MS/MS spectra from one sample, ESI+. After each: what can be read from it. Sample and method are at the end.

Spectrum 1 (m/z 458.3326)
{"data": [[265.1436, 46], [247.1332, 62, "C15H19O3+"], [205.1439, 88, "C10H21O4+"], [161.1174, 127, "C8H17O3+"], [151.0756, 143, "C9H11O2+"], [147.1019, 301, "C7H15O3+"], [133.0863, 138, "C6H13O3+"], [131.0707, 47, "C6H11O3+"], [117.0913, 67, "C6H13O2+"], [117.0549, 78, "C5H9O3+"], [104.0788, 37], [103.0755, 559, "C5H11O2+"], [101.0599, 116, "C5H9O2+"], [89.0598, 574, "C4H9O2+"], [87.0442, 46, "C4H7O2+"], [60.0531, 33], [59.0497, 999, "C3H7O+"], [57.0340, 44, "C3H5O+"]]}
Call: C21H48NO9+; most likely C21H44O9 as [M+NH4]+. No structure assigned. Likely class: Organooxygen compounds. Estimated probability 0.95. RT 3.2 min.
Ranked candidates for C21H44O9 [M+NH4]+: CCCCOCCOCCOCCOCCOCCOCCOCCOCCOC: 0.17; not listed: 0.83

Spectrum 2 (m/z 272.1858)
{"data": [[255.1594, 146, "C14H23O4+ (NH3 lost)"], [237.1490, 232, "C14H21O3+ (H2O + NH3 lost)"], [215.1280, 118, "C11H19O4+ (C3H7N lost)"], [210.1284, 161], [187.0972, 160, "C9H15O4+ (C5H11N lost)"], [169.0864, 370, "C9H13O3+ (C5H13NO lost)"], [147.0656, 181, "C6H11O4+ (C8H15N lost)"], [141.0918, 98, "C8H13O2+ (C6H13NO2 lost)"], [139.0758, 110, "C8H11O2+ (C6H15NO2 lost)"], [129.0551, 421, "C6H9O3+ (C8H17NO lost)"], [123.0806, 287, "C8H11O+ (C6H15NO3 lost)"], [111.0443, 999, "C6H7O2+ (C8H19NO2 lost)"], [101.0598, 417, "C5H9O2+ (C9H17NO2 lost)"], [90.9766, 119], [84.0810, 169], [83.0494, 190, "C5H7O+ (C9H19NO3 lost)"], [69.0702, 202, "C5H9+"], [55.0548, 123, "C4H7+"]]}
Call: The ion is C14H26NO4+. Estimated probability 0.98. RT 3.3 min.

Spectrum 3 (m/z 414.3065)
{"data": [[397.2800, 80, "C19H41O8+ (NH3 lost)"], [219.1592, 32], [205.1439, 91, "C10H21O4+"], [161.1173, 158, "C8H17O3+"], [159.1171, 44, "C12H15+"], [147.1019, 244, "C7H15O3+"], [131.0705, 30], [117.0912, 78, "C6H13O2+"], [117.0548, 61, "C5H9O3+"], [104.0788, 46], [103.0755, 634, "C5H11O2+"], [101.0599, 104, "C5H9O2+"], [89.0598, 376, "C4H9O2+"], [60.0530, 33], [59.0496, 999, "C3H7O+"], [57.0340, 36]]}
Call: C19H44NO8+; most likely C19H40O8 as [M+NH4]+. No structure assigned. Likely class: Organooxygen compounds. Estimated probability 0.96. RT 3.2 min.
Ranked candidates for C19H40O8 [M+NH4]+: CC(CO)OCC(C)OCC(C)OCC(C)OCC(C)OCCOCCO (in silico): 0.08; CC(O)COC(C)COC(C)COC(C)COC(C)COCCOCCO (in silico): 0.03; not listed: 0.89

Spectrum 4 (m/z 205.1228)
{"data": [[205.1226, 113, "C13H17O2+ precursor"], [177.0912, 95, "C11H13O2+ (C2H4 lost)"], [164.0789, 116], [163.0754, 999, "C10H11O2+ (C3H6 lost)"], [160.1202, 83], [159.1169, 658, "C12H15+ (CH2O2 lost)"], [131.0859, 39], [119.0858, 102, "C9H11+ (C4H6O2 lost)"], [117.0701, 196, "C9H9+ (C4H8O2 lost)"], [107.0493, 322, "C7H7O+ (C6H10O lost)"], [105.0700, 31], [91.0542, 46, "C7H7+ benzyl/tropylium"]]}
Call: 2-Hydroxyibuprofen, CC(C(=O)O)c1ccc(CC(C)(C)O)cc1; C13H18O3, [M+H-H2O]+. No standard was run. Likely class: Phenylpropanoic acids. Estimated probability 0.93. RT 3.3 min.
Ranked candidates for C13H18O3 [M+H-H2O]+: 2-Hydroxyibuprofen, CC(C(=O)O)c1ccc(CC(C)(C)O)cc1: 0.93; 1-Hydroxyibuprofen, CC(C(=O)O)c1ccc(C(O)C(C)C)cc1: 0.03; not listed: 0.04

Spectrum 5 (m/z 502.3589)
{"data": [[205.1439, 69, "C10H21O4+"], [191.1283, 94, "C9H19O4+"], [161.1173, 69, "C8H17O3+"], [147.1019, 371, "C7H15O3+"], [133.0863, 281, "C6H13O3+"], [131.0706, 31], [117.0913, 31], [117.0548, 55, "C5H9O3+"], [103.0755, 418, "C5H11O2+"], [101.0599, 157, "C5H9O2+"], [90.0632, 41], [89.0598, 999, "C4H9O2+"], [87.0442, 102, "C4H7O2+"], [60.0529, 31], [59.0496, 761, "C3H7O+"]]}
Call: C23H52NO10+; most likely C23H48O10 as [M+NH4]+. No structure assigned. Likely class: Organooxygen compounds. Estimated probability 0.97. RT 3.3 min.
Ranked candidates for C23H48O10 [M+NH4]+: CCCCOCCOCCOCCOCCOCCOCCOCCOCCOCCOC: 0.20; not listed: 0.80

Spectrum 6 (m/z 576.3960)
{"data": [[191.1283, 57, "C9H19O4+"], [177.1125, 83, "C8H17O4+"], [147.1019, 163, "C7H15O3+"], [133.0863, 466, "C6H13O3+"], [103.0755, 176, "C5H11O2+"], [101.0599, 79, "C5H9O2+"], [90.0631, 33], [89.0598, 999, "C4H9O2+"], [87.0442, 114, "C4H7O2+"], [59.0496, 312, "C3H7O+"]]}
Call: C26H58NO12+; most likely C26H54O12 as [M+NH4]+. No structure assigned. Estimated probability 0.98. RT 3.2 min.
Ranked candidates for C26H54O12 [M+NH4]+: COCCOCCOCCOCCOCCOCCOCCOCCOCCOCCOCCOC(C)C: 0.21; CCCOCCOCCOCCOCCOCCOCCOCCOCCOCCOCCOCCOC: 0.09; CCCOCCOCCOCCOCC(COCCOCCOCCOC)OCCOCCOCCOC: 0.04; not listed: 0.66

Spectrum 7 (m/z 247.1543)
{"data": [[230.1469, 149], [229.1435, 999, "C12H21O4+ (H2O lost)"], [189.1125, 470, "C9H17O4+ (C3H6O lost)"], [171.1017, 283, "C9H15O3+ (C3H8O2 lost)"], [153.0912, 78, "C9H13O2+ (C3H10O3 lost)"], [143.0706, 107, "C7H11O3+ (C5H12O2 lost)"], [135.0807, 86, "C9H11O+ (C3H12O4 lost)"], [126.0997, 81], [125.0964, 910, "C8H13O+ (C4H10O4 lost)"], [107.0857, 198, "C8H11+ (C4H12O5 lost)"], [98.1046, 69], [97.1013, 824, "C7H13+ (C5H10O5 lost)"], [83.0857, 239, "C6H11+ (C6H12O5 lost)"], [81.0700, 68, "C6H9+ (C6H14O5 lost)"], [79.0544, 65, "C6H7+ (C6H16O5 lost)"], [69.0702, 102, "C5H9+ (C7H14O5 lost)"], [67.0546, 91, "C5H7+ (C7H16O5 lost)"], [55.0547, 169, "C4H7+ (C8H16O5 lost)"]]}
Call: C12H23O5+; most likely C12H22O5 as [M+H]+. No structure assigned. Estimated probability 0.99. RT 3.3 min.
Ranked candidates for C12H22O5 [M+H]+: 9-(3-hydroxypropoxy)-9-oxononanoic acid, O=C(O)CCCCCCCC(=O)OCCCO: 0.49; 9-(2-hydroxypropoxy)-9-oxononanoic acid, CC(O)COC(=O)CCCCCCCC(=O)O: 0.15; 9-(1-hydroxypropan-2-yloxy)-9-oxononanoic acid, CC(CO)OC(=O)CCCCCCCC(=O)O: 0.04; not listed: 0.32

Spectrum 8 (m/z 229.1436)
{"data": [[229.1435, 852, "C12H21O4+ precursor"], [193.1228, 65, "C12H17O2+ (2 H2O lost)"], [189.1125, 348, "C9H17O4+ (C3H4 lost)"], [171.1017, 227, "C9H15O3+ (C3H6O lost)"], [153.0911, 84, "C9H13O2+ (C3H8O2 lost)"], [135.0807, 95, "C9H11O+ (C3H10O3 lost)"], [126.0997, 92], [125.0964, 999, "C8H13O+ (C4H8O3 lost)"], [107.0857, 249, "C8H11+ (C4H10O4 lost)"], [98.1047, 67], [97.1013, 957, "C7H13+ (C5H8O4 lost)"], [93.0699, 56, "C7H9+ (C5H12O4 lost)"], [83.0857, 315, "C6H11+ (C6H10O4 lost)"], [81.0700, 99, "C6H9+ (C6H12O4 lost)"], [79.0544, 85, "C6H7+ (C6H14O4 lost)"], [69.0338, 66, "C4H5O+ (C8H16O3 lost)"], [67.0546, 119, "C5H7+ (C7H14O4 lost)"], [55.0547, 207, "C4H7+ (C8H14O4 lost)"]]}
Call: The ion is C12H21O4+. Estimated probability 0.99. RT 3.4 min.

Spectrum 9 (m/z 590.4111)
{"data": [[191.1281, 69, "C9H19O4+"], [177.1125, 56, "C8H17O4+"], [161.1175, 37], [147.1019, 230, "C7H15O3+"], [134.0896, 38], [133.0863, 451, "C6H13O3+"], [131.0706, 32], [117.0548, 59, "C5H9O3+"], [103.0755, 277, "C5H11O2+"], [101.0599, 122, "C5H9O2+"], [90.0631, 45], [89.0598, 999, "C4H9O2+"], [87.0442, 124, "C4H7O2+"], [73.0287, 33], [59.0496, 441, "C3H7O+"]]}
Call: C27H60NO12+; most likely C27H56O12 as [M+NH4]+. No structure assigned. Estimated probability 0.94. RT 3.3 min.

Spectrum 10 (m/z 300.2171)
{"data": [[300.2170, 413, "C16H30NO4+ precursor"], [241.1435, 148, "C13H21O4+ (C3H9N lost)"], [171.0655, 40, "C8H11O4+ (C8H19N lost)"], [139.1122, 166, "C9H15O+ (C7H15NO3 lost)"], [111.1170, 109, "C8H15+ (C8H15NO4 lost)"], [86.0319, 49], [85.0285, 999, "C4H5O2+"], [69.0702, 121, "C5H9+"], [60.0813, 119, "C3H10N+"]]}
Call: Lipid: CAR 9:1 (C16H29NO4, [M+H]+). RT 3.3 min.

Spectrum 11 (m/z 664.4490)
{"data": [[191.1284, 66, "C9H19O4+"], [177.1128, 102, "C8H17O4+"], [147.1019, 115, "C7H15O3+"], [134.0897, 44], [133.0863, 596, "C6H13O3+"], [131.0708, 32], [120.0811, 35], [103.0756, 85, "C5H11O2+"], [101.0599, 65, "C5H9O2+"], [90.0631, 56], [89.0598, 999, "C4H9O2+"], [87.0442, 100, "C4H7O2+"], [59.0496, 181, "C3H7O+"]]}
Call: C30H66NO14+; most likely C30H62O14 as [M+NH4]+. No structure assigned. Estimated probability 0.97. RT 3.3 min.

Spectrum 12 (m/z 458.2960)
{"data": [[264.0750, 30], [205.1440, 30], [191.0917, 30], [161.1168, 35], [147.1019, 92, "C7H15O3+"], [147.0656, 77, "C6H11O4+"], [133.0863, 61, "C6H13O3+"], [117.0549, 143, "C5H9O3+"], [103.0754, 105, "C5H11O2+"], [103.0391, 999, "C4H7O3+"], [101.0599, 38], [90.9768, 32], [89.0598, 241, "C4H9O2+"], [87.0440, 61, "C4H7O2+"], [59.0496, 278, "C3H7O+"]]}
Call: C20H44NO10+; most likely C20H40O10 as [M+NH4]+. No structure assigned. Estimated probability 0.98. RT 3.2 min.
Ranked candidates for C20H40O10 [M+NH4]+: COC(=O)COCCOCCOCCOCCOCCOCCOCCOC(C)C: 0.18; CC(C)(C)OC(=O)COCCOCCOCCOCCOCCOCCOCCO: 0.03; COCCOCCOCCOCCOCCOCCOCCOCC(=O)OC(C)C (in silico): 0.03; not listed: 0.76

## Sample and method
Organism: Homo sapiens
Mass spectrometer: Q Exactive
Study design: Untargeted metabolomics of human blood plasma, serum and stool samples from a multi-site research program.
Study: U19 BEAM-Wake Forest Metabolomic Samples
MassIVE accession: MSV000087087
